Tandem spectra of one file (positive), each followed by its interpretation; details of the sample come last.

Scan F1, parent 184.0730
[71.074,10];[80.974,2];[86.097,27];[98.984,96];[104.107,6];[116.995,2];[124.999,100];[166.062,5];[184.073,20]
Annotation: Level 2: Phosphocholine | C5H14NO4P | [M+H]+ | C[N+](C)(C)CCOP(=O)([O-])O. Retention 0.3 min.
Annotated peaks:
  184.073 = C5H15NO4P+ (precursor)
  166.062 = C5H13NO3P+ (loss of H2O)
  124.999 = C2H6O4P+ (loss of C3H9N)
  104.107 = C5H14NO+ choline
  98.984 = H4O4P+ (loss of C5H11N)
  86.097 = C5H12N+ (loss of H3PO4)
  80.974 = H2O3P+ (loss of C5H13NO)

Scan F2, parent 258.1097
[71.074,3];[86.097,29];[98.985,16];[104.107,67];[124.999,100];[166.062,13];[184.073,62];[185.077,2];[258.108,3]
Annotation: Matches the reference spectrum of Glycero-3-phosphocholine. Formula C8H20NO6P, ion [M+H]+, structure C[N+](C)(C)CCOP(=O)([O-])OCC(O)CO. Retention 0.3 min.
Annotated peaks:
  258.108 = C8H21NO6P+ (precursor)
  184.073 = C5H15NO4P+ phosphocholine head group
  166.062 = C5H13NO3P+ (loss of C3H8O3)
  124.999 = C2H6O4P+ (loss of C6H15NO2)
  104.107 = C5H14NO+ choline
  98.985 = H4O4P+ (loss of C8H17NO2)
  86.097 = C5H12N+ (loss of C3H9O6P)

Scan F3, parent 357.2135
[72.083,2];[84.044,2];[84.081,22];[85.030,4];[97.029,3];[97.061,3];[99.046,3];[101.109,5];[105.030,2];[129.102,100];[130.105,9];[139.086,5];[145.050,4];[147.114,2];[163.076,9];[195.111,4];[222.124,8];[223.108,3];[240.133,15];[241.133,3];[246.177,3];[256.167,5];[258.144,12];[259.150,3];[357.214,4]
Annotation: Ion formula C16H29N4O5+; adduct and structure open. (p = 0.97). Retention 0.6 min.
Annotated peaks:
  357.214 = C16H29N4O5+ (precursor)
  258.144 = C11H20N3O4+ (loss of C5H9NO)
  222.124 = C11H16N3O2+ (loss of C5H13NO3)
  163.076 = C10H11O2+ (loss of C6H18N4O3)
  139.086 = C7H11N2O+
  129.102 = C6H13N2O+
  84.081 = C5H10N+
Structure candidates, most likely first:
  Glu-Lys-Val, CC(C)C(NC(=O)C(CCCCN)NC(=O)C(N)CCC(=O)O)C(=O)O as [M+H-H2O]+ 0.17
  CC(C)C(NC(=O)C(CCCCN)NC(=O)C1CCC(=O)N1)C(=O)O as [M+H]+ (in silico) 0.11
  not listed 0.72

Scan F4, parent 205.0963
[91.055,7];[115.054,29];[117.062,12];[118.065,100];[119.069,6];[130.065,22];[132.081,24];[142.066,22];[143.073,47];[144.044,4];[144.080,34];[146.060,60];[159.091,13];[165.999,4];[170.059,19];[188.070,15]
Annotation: C11H12N2O2, seen as [M+H]+. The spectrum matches Tryptophan, NC(Cc1c[nH]c2ccccc12)C(=O)O (MSI level 2). (Organoheterocyclic compounds > Indoles and derivatives). Retention 0.9 min.
Annotated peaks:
  188.070 = C11H10NO2+ (loss of NH3)
  170.059 = C11H8NO+ (loss of H2O + NH3)
  159.091 = C10H11N2+ tryptophan immonium
  146.060 = C9H8NO+ (loss of C2H5NO)
  144.080 = C10H10N+ (loss of CH3NO2)
  143.073 = C10H9N+•
  142.066 = C10H8N+ (loss of CH5NO2)
  132.081 = C9H10N+ (loss of C2H3NO2)
  130.065 = C9H8N+ indolylmethyl (quinolinium)
  118.065 = C8H8N+ (loss of C3H5NO2)
  115.054 = C9H7+ (loss of C2H6N2O2)

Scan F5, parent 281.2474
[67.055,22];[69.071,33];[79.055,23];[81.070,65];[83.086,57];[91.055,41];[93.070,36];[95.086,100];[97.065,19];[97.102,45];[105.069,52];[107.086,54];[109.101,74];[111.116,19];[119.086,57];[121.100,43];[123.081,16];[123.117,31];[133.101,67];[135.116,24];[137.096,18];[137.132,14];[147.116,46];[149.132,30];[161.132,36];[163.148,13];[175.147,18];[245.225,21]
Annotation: Ion formula C18H33O2+; adduct and structure open. Class: Fatty Acyls. (p = 1.00). Retention 8.0 min.
Annotated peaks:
  163.148 = C12H19+ (loss of C6H14O2)
  149.132 = C11H17+ (loss of C7H16O2)
  147.116 = C11H15+ (loss of C7H18O2)
  137.132 = C10H17+ (loss of C8H16O2)
  137.096 = C9H13O+ (loss of C9H20O)
  135.116 = C10H15+ (loss of C8H18O2)
  133.101 = C10H13+ (loss of C8H20O2)
  123.117 = C9H15+ (loss of C9H18O2)
  123.081 = C8H11O+ (loss of C10H22O)
  119.086 = C9H11+ (loss of C9H22O2)
  111.116 = C8H15+ (loss of C10H18O2)
  109.101 = C8H13+ (loss of C10H20O2)
  107.086 = C8H11+ (loss of C10H22O2)
  105.069 = C8H9+ (loss of C10H24O2)
  97.102 = C7H13+ (loss of C11H20O2)
  97.065 = C6H9O+ (loss of C12H24O)
  95.086 = C7H11+ (loss of C11H22O2)
  93.070 = C7H9+ (loss of C11H24O2)
  91.055 = C7H7+ (loss of C11H26O2)
  83.086 = C6H11+ (loss of C12H22O2)
  81.070 = C6H9+
  67.055 = C5H7+

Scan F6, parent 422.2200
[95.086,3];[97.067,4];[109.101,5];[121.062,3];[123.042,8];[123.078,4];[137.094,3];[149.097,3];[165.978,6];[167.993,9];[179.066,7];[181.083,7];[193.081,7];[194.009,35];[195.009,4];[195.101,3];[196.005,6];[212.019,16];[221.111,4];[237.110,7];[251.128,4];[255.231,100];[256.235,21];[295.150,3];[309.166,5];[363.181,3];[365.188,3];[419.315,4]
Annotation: Unknown. Retention 9.7 min.

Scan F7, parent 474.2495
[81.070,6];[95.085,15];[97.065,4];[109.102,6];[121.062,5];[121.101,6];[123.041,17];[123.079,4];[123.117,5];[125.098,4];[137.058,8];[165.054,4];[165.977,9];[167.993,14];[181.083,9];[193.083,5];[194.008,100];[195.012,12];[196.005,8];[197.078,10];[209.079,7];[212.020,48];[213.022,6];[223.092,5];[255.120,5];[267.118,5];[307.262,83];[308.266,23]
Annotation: Likely formula C27H39NO2S2 ([M+H]+, ion C27H40NO2S2+). Class: Benzothiazoles. (p = 0.94). Retention 9.8 min.
Annotated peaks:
  307.262 = C20H35O2+ (loss of C7H5NS2)
  255.120 = C17H19S+
  212.020 = C9H10NOS2+
  194.008 = C9H8NS2+
  167.993 = C7H6NS2+
  123.117 = C9H15+
  121.101 = C9H13+
  109.102 = C8H13+
  97.065 = C6H9O+
  95.085 = C7H11+
  81.070 = C6H9+
Structure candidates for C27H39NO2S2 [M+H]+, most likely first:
  CCCCCC=CCC=CCCCCCCCC(=O)OCCSc1nc2ccccc2s1 (in silico) 0.22
  not listed 0.78

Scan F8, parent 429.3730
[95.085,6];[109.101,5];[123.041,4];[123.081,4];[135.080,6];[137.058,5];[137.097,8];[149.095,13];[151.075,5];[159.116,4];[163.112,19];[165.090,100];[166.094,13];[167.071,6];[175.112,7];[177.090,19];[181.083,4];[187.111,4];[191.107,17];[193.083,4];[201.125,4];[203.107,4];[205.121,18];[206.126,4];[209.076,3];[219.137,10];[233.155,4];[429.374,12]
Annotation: Ion formula C29H49O2+; adduct and structure open. Class: Prenol lipids. (p = 0.98). Retention 10.1 min.
Annotated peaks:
  429.374 = C29H49O2+ (precursor)
  219.137 = C14H19O2+
  205.121 = C13H17O2+
  203.107 = C13H15O2+
  191.107 = C12H15O2+
  177.090 = C11H13O2+
  175.112 = C12H15O+
  165.090 = C10H13O2+
  163.112 = C11H15O+
  159.116 = C12H15+
  151.075 = C9H11O2+
  149.095 = C10H13O+
  137.097 = C9H13O+
  135.080 = C9H11O+
  123.081 = C8H11O+
  109.101 = C8H13+
  95.085 = C7H11+
Structure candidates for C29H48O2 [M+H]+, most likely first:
  Cc1c(C)c2c(c(C)c1O)CCC(C)(C=CCC(C)CCCC(C)CCCC(C)C)O2 0.26
  not listed 0.74

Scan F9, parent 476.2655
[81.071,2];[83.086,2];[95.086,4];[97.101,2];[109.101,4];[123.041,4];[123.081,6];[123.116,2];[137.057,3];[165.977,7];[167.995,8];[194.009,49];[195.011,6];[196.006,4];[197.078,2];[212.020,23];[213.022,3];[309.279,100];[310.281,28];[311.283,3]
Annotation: Likely formula C27H41NO2S2 ([M+H]+, ion C27H42NO2S2+). Class: Benzothiazoles. (p = 0.93). Retention 10.2 min.
Annotated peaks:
  309.279 = C20H37O2+ (loss of C7H5NS2)
  212.020 = C9H10NOS2+
  194.009 = C9H8NS2+
  165.977 = C7H4NS2+
  123.081 = C8H11O+
  109.101 = C8H13+
Structure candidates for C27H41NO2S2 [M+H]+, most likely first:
  CCCCCCCCC=CCCCCCCCC(=O)OCCSc1nc2ccccc2s1 (in silico) 0.22
  not listed 0.78

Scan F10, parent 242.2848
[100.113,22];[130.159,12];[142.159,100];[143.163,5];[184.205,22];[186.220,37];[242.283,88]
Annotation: C16H36N, seen as [M]+; assigned to Tetrabutylammonium, CCCC[N+](CCCC)(CCCC)CCCC. Class: Organonitrogen compounds. (p = 0.97). Retention 12.1 min.
Annotated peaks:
  242.283 = C16H36N+ (precursor)
  184.205 = C12H26N+ (loss of C4H10)
  142.159 = C9H20N+ (loss of C7H16)
  130.159 = C8H20N+ (loss of C8H16)
Structure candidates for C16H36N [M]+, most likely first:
  Tetrabutylammonium, CCCC[N+](CCCC)(CCCC)CCCC 0.97
  not listed 0.03

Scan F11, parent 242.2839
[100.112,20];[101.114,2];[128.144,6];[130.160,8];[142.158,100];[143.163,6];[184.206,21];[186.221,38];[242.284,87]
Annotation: C16H36N, seen as [M]+; assigned to Tetrabutylammonium, CCCC[N+](CCCC)(CCCC)CCCC. (p = 0.97). Retention 12.1 min.
Annotated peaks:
  242.284 = C16H36N+ (precursor)
  186.221 = C12H28N+ (loss of C4H8)
  184.206 = C12H26N+ (loss of C4H10)
  142.158 = C9H20N+ (loss of C7H16)
  128.144 = C8H18N+ (loss of C8H18)
  100.112 = C6H14N+ (loss of C10H22)
Structure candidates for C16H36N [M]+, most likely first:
  Tetrabutylammonium, CCCC[N+](CCCC)(CCCC)CCCC 0.97
  not listed 0.03

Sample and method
Sample origin: Homo sapiens
MS platform: maXis
Clinical group: preterm infant
Method: C18 RP-UHPLC, positive mode, Bruker maXis
Material: milk feed
Dataset: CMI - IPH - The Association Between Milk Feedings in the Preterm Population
